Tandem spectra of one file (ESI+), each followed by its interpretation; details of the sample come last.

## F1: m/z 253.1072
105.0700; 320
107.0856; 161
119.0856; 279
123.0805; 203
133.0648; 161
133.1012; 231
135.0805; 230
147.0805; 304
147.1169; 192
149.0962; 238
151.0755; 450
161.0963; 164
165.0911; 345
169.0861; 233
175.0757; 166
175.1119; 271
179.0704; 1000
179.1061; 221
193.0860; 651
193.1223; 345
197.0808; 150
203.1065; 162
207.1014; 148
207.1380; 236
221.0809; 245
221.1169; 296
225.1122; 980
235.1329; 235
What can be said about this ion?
Fragment formulas: 225.1122 C12H17O4+, 193.0860 C11H13O3+, 179.0704 C10H11O3+. Ion formula C13H17O5+; adduct and structure open. RT = 8.0 min

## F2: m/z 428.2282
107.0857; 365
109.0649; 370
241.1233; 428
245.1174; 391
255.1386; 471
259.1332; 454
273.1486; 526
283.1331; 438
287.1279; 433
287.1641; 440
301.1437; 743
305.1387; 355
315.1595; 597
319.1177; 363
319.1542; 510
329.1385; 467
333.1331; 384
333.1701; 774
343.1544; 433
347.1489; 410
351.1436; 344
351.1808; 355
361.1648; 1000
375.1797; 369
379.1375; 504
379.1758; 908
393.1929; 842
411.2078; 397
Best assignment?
Fragments: 379.1758 C20H27O7+, 361.1648 C20H25O6+, 333.1701 C19H25O5+, 319.1542 C18H23O5+, 315.1595 C19H23O4+, 301.1437 C18H21O4+. Ion C21H34NO8+, likely [M+NH4]+ of C21H30O8; structure open. RT = 8.0 min

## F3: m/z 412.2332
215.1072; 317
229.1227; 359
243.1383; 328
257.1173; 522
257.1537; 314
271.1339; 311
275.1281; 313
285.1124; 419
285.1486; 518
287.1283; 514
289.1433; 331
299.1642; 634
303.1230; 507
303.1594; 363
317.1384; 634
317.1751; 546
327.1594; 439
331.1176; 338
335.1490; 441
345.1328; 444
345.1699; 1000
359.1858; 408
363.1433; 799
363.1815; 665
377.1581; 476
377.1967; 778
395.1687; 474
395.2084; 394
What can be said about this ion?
Main product ions: 377.1967 C21H29O6+, 363.1815 C20H27O6+, 345.1699 C20H25O5+, 299.1642 C19H23O3+. Ion C21H34NO7+, likely [M+NH4]+ of C21H30O7; structure open. RT = 8.0 min

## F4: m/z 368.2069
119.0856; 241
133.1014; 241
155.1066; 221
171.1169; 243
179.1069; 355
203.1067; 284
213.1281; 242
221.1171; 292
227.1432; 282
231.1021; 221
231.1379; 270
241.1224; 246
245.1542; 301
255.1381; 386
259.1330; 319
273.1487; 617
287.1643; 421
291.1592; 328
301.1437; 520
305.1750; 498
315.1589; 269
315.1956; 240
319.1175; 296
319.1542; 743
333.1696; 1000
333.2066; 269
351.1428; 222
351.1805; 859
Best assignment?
Peaks explained: 351.1805 C19H27O6+, 333.1696 C19H25O5+, 319.1542 C18H23O5+, 273.1487 C17H21O3+. Ion C19H30NO6+, likely [M+NH4]+ of C19H26O6; structure open. RT = 8.1 min

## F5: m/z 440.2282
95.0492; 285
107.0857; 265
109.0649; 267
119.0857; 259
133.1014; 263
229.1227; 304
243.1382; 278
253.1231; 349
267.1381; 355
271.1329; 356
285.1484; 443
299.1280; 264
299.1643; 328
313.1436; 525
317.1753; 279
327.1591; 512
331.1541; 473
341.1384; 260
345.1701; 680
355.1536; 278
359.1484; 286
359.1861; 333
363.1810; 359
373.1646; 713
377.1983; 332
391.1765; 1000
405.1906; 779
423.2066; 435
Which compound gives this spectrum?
Main product ions: 405.1906 C22H29O7+, 391.1765 C21H27O7+. Ion C22H34NO8+, likely [M+NH4]+ of C22H30O8; structure open. RT = 8.1 min

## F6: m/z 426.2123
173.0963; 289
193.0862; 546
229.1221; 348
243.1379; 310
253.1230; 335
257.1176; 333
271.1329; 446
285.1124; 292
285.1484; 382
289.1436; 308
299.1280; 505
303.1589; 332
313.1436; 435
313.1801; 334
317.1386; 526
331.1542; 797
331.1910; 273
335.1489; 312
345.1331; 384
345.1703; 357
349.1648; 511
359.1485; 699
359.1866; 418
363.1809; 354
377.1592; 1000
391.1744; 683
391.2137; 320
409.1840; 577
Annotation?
Main product ions: 391.1744 C21H27O7+, 377.1592 C20H25O7+, 359.1485 C20H23O6+, 331.1542 C19H23O5+, 317.1386 C18H21O5+, 193.0862 C11H13O3+. Ion C21H32NO8+, likely [M+NH4]+ of C21H28O8; structure open. RT = 8.1 min

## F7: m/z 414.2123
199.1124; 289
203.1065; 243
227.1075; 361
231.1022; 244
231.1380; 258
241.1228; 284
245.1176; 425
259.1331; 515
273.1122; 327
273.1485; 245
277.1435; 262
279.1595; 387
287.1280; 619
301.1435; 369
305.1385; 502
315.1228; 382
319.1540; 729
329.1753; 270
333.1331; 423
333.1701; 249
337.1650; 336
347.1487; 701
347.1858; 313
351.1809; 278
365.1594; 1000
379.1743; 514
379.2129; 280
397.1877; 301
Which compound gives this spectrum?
Assigned ions: 365.1594 C19H25O7+, 347.1487 C19H23O6+, 333.1331 C18H21O6+, 319.1540 C18H23O5+, 305.1385 C17H21O5+, 287.1280 C17H19O4+. Ion C20H32NO8+, likely [M+NH4]+ of C20H28O8; structure open. RT = 8.1 min

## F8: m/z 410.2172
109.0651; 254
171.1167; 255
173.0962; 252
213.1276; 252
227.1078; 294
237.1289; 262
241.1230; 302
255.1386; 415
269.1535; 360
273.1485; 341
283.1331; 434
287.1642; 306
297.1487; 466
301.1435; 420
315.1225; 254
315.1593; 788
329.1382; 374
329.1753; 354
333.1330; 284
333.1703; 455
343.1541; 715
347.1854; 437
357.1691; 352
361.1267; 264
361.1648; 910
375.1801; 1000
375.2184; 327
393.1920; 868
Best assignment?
Assigned ions: 393.1920 C21H29O7+, 375.1801 C21H27O6+, 361.1648 C20H25O6+, 315.1593 C19H23O4+. Ion C21H32NO7+, likely [M+NH4]+ of C21H28O7; structure open. RT = 8.1 min

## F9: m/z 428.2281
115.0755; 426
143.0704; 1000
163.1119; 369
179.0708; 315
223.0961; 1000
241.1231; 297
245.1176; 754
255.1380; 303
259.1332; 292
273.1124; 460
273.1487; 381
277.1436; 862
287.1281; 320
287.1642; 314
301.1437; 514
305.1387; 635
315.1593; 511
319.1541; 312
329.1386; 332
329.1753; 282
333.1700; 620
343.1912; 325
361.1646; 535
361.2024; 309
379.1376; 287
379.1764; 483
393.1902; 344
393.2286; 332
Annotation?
Assigned ions: 223.0961 C12H15O4+, 143.0704 C7H11O3+. Ion C21H34NO8+, likely [M+NH4]+ of C21H30O8; structure open. RT = 8.2 min

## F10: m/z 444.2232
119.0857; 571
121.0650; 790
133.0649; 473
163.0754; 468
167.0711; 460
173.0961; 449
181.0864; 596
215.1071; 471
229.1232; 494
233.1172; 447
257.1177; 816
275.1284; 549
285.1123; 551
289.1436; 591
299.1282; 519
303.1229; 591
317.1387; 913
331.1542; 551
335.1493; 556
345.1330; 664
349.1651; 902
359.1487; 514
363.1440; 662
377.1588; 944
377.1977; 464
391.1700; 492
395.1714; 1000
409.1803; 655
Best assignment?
Peaks explained: 395.1714 C20H27O8+, 377.1588 C20H25O7+, 349.1651 C19H25O6+, 317.1387 C18H21O5+. Ion C21H34NO9+, likely [M+NH4]+ of C21H30O9; structure open. RT = 8.2 min

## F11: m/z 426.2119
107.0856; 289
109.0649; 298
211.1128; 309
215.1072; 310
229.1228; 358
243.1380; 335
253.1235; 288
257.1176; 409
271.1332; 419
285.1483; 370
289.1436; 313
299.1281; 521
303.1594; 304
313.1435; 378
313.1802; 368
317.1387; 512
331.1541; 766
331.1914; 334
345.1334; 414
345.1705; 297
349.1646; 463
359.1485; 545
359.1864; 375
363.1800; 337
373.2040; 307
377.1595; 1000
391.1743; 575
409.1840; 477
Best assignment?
Fragments: 377.1595 C20H25O7+, 359.1485 C20H23O6+, 331.1541 C19H23O5+, 299.1281 C18H19O4+. Ion C21H32NO8+, likely [M+NH4]+ of C21H28O8; structure open. RT = 8.2 min

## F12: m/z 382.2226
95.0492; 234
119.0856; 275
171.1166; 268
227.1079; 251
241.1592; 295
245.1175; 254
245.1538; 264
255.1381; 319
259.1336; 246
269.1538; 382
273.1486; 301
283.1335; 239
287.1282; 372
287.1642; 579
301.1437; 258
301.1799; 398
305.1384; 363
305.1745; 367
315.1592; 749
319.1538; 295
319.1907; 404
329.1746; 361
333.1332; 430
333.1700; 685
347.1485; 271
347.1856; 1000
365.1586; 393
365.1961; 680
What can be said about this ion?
Main product ions: 347.1856 C20H27O5+, 315.1592 C19H23O4+. Ion C20H32NO6+, likely [M+NH4]+ of C20H28O6; structure open. RT = 8.2 min

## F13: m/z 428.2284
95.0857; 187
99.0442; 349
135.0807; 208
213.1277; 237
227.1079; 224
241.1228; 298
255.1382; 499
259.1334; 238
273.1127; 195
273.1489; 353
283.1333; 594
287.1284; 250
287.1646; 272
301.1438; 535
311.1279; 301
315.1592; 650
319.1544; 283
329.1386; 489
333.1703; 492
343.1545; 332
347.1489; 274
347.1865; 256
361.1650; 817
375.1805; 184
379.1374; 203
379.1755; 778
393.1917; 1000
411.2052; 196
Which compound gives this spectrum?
Peaks explained: 393.1917 C21H29O7+, 379.1755 C20H27O7+, 361.1650 C20H25O6+, 315.1592 C19H23O4+, 301.1438 C18H21O4+, 283.1333 C18H19O3+. Ion C21H34NO8+, likely [M+NH4]+ of C21H30O8; structure open. RT = 8.2 min

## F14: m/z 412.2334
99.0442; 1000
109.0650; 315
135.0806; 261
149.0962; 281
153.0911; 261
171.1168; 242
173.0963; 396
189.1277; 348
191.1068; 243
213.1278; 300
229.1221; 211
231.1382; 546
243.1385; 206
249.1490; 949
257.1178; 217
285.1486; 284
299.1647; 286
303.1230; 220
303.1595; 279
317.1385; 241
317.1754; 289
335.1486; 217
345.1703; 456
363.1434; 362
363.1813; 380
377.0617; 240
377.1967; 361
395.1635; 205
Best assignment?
Main product ions: 345.1703 C20H25O5+, 249.1490 C15H21O3+, 231.1382 C15H19O2+, 99.0442 C5H7O2+. Ion C21H34NO7+, likely [M+NH4]+ of C21H30O7; structure open. RT = 8.2 min

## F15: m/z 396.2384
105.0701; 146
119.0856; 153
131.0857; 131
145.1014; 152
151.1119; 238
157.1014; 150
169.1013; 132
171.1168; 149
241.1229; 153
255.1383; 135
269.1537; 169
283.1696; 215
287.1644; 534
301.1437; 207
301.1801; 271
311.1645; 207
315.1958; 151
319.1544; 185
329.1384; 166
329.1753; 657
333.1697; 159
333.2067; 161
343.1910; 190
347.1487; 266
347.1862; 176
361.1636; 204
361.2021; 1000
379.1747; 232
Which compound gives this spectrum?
Assigned ions: 361.2021 C21H29O5+, 329.1753 C20H25O4+, 287.1644 C18H23O3+. Ion C21H34NO6+, likely [M+NH4]+ of C21H30O6; structure open. RT = 8.3 min

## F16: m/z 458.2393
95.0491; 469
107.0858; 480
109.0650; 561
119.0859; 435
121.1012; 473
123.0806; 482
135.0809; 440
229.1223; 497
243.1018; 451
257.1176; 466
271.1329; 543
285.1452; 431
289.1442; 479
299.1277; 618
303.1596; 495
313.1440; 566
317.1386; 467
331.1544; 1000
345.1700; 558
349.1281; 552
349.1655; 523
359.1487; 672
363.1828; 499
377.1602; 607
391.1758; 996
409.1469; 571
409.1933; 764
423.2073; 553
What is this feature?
Fragments: 391.1758 C21H27O7+, 377.1602 C20H25O7+, 359.1487 C20H23O6+, 331.1544 C19H23O5+. Ion C22H36NO9+, likely [M+NH4]+ of C22H32O9; structure open. RT = 8.3 min

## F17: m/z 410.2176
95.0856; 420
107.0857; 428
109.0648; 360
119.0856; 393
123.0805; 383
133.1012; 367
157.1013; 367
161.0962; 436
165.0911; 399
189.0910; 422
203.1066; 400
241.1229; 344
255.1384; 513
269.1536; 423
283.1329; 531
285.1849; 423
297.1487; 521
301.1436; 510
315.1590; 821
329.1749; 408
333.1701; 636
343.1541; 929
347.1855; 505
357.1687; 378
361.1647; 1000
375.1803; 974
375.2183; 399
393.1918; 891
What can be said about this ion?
Assigned ions: 393.1918 C21H29O7+, 375.1803 C21H27O6+, 361.1647 C20H25O6+, 343.1541 C20H23O5+, 333.1701 C19H25O5+, 315.1590 C19H23O4+. Ion C21H32NO7+, likely [M+NH4]+ of C21H28O7; structure open. RT = 8.3 min

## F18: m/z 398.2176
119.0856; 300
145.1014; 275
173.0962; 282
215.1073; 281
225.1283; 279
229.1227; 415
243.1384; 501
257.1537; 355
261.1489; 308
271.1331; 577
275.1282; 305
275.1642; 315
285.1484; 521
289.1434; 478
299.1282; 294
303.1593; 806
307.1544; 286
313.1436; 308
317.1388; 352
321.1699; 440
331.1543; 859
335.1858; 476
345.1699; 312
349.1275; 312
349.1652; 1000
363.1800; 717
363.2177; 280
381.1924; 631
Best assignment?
Main product ions: 349.1652 C19H25O6+, 331.1543 C19H23O5+, 303.1593 C18H23O4+. Ion C20H32NO7+, likely [M+NH4]+ of C20H28O7; structure open. RT = 8.3 min

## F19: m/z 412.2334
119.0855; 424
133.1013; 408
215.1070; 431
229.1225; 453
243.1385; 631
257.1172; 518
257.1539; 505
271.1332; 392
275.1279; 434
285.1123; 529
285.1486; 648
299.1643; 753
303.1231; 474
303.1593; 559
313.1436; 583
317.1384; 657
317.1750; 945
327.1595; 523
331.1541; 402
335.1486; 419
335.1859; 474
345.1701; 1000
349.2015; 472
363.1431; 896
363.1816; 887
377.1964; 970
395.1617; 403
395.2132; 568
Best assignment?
Peaks explained: 377.1964 C21H29O6+, 345.1701 C20H25O5+, 317.1750 C19H25O4+. Ion C21H34NO7+, likely [M+NH4]+ of C21H30O7; structure open. RT = 8.3 min

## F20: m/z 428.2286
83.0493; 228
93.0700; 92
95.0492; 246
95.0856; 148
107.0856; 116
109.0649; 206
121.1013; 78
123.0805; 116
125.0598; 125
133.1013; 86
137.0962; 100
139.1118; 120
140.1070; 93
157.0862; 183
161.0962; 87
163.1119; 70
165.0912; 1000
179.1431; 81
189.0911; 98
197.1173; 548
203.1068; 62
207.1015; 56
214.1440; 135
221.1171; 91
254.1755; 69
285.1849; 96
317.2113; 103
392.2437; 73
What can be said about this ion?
Fragments: 197.1173 C11H17O3+, 165.0912 C10H13O2+, 95.0492 C6H7O+. Ion C21H34NO8+, likely [M+NH4]+ of C21H30O8; structure open. RT = 8.3 min

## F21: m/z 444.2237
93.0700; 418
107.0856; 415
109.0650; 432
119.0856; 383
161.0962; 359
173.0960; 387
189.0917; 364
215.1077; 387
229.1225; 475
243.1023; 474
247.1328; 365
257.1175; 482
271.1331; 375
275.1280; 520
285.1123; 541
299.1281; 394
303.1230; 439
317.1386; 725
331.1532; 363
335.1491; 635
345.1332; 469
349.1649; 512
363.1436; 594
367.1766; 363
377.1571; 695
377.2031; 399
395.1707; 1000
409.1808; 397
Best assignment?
Assigned ions: 395.1707 C20H27O8+, 317.1386 C18H21O5+. Ion C21H34NO9+, likely [M+NH4]+ of C21H30O9; structure open. RT = 8.4 min

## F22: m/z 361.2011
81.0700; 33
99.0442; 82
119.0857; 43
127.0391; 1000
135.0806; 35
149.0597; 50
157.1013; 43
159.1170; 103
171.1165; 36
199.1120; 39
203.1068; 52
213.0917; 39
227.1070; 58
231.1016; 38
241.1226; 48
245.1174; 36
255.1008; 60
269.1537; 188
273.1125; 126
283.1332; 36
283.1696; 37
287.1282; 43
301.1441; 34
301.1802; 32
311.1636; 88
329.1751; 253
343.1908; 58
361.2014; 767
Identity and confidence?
Assigned ions: 329.1751 C20H25O4+, 127.0391 C6H7O3+. Ion formula C21H29O5+; adduct and structure open. RT = 8.4 min

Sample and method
Source given for the study: Ocean Environmental Samples
Mass spectrometer: Q Exactive
Method: Q Exactive LC-MS
Study: 220420 PlumesBlooms EnvMetabOrbi
Keywords: Ocean
